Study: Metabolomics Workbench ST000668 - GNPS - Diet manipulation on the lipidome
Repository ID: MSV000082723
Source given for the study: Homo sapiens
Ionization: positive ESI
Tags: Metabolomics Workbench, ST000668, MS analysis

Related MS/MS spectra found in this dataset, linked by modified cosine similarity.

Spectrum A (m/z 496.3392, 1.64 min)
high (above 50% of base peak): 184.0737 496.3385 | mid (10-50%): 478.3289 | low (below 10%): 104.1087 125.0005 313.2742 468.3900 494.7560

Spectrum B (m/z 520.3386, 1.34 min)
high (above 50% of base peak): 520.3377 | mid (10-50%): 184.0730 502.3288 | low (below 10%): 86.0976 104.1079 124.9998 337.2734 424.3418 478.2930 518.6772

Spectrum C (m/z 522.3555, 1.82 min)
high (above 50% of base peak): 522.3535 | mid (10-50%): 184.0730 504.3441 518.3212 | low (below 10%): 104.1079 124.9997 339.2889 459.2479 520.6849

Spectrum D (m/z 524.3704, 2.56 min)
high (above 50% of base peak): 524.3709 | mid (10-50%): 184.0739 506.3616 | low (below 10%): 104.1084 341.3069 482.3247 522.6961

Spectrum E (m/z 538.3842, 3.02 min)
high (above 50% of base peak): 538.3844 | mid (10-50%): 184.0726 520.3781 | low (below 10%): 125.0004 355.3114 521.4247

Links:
D = A +C2H4 (28.0312)
B = A +C2 (23.9995)
C = A +C2H2 (26.0164)
E = B +CH6 (18.0455)

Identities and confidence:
A: Fragment formulas: 478.3289 C24H49NO6P+, 313.2742 C19H37O3+, 184.0737 C5H15NO4P+, 125.0005 C2H6O4P+. Lipid LPC 16:0 (C24H50NO7P, [M+H]+), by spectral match.
D: Lipid LPC 18:0 (C26H54NO7P, [M+H]+), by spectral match.
B: lysophosphatidylcholine; LPC 18:2; C26H50NO7P; [M+H]+. The chain is known only by its carbons and double bonds.
C: Peaks explained: 504.3441 C26H51NO6P+, 184.0730 C5H15NO4P+, 104.1079 C5H14NO+. Lipid: LPC 18:1 (C26H52NO7P, [M+H]+).
E: [M+H]+ of LPC 19:0, C27H56NO7P (rule-based lipid annotation).
